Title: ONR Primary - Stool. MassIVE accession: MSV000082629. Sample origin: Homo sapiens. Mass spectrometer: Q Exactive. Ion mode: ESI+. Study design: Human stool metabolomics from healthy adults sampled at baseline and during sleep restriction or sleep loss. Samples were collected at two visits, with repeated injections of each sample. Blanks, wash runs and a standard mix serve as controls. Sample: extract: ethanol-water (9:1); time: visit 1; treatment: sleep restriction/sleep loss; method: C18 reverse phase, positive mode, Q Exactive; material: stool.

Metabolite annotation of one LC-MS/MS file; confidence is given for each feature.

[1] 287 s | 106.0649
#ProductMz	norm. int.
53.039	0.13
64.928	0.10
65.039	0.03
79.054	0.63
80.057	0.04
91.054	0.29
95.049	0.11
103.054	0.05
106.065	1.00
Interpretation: Fragments: 79.054 C6H7+, 65.039 C5H5+, 53.039 C4H5+. The ion is C7H8N+.

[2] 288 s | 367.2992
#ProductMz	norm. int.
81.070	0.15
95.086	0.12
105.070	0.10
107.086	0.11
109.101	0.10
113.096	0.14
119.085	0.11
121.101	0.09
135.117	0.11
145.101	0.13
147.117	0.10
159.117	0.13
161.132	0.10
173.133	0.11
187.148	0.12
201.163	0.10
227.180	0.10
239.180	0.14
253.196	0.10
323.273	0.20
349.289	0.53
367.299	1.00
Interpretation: Assigned ions: 349.289 C26H37+, 323.273 C24H35+, 239.180 C18H23+, 81.070 C6H9+. The ion is C26H39O+. Likely class: Steroids and steroid derivatives.

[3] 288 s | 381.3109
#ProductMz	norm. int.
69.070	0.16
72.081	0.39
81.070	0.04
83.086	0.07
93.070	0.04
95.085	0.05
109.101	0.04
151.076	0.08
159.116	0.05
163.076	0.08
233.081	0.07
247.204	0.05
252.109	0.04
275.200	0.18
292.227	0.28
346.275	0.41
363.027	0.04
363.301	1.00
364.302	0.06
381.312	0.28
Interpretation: Fragment formulas: 363.301 C22H39N2O2+, 346.275 C22H36NO2+, 292.227 C18H30NO2+, 72.081 C4H10N+. Likely formula C22H40N2O3 ([M+H]+, ion C22H41N2O3+).

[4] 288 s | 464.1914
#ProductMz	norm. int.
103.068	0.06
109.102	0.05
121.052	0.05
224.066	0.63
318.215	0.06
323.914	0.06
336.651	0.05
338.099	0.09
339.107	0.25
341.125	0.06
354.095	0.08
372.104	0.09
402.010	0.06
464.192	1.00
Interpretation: Not annotated.

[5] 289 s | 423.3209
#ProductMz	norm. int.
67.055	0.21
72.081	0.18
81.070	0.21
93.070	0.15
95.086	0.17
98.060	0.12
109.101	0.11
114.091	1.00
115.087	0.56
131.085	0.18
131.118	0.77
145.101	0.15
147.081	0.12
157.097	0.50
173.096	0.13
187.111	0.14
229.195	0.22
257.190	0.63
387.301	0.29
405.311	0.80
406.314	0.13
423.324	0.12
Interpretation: Fragments: 405.311 C24H41N2O3+, 131.118 C6H15N2O+, 115.087 C5H11N2O+, 114.091 C6H12NO+. Likely formula C24H42N2O4 ([M+H]+, ion C24H43N2O4+).
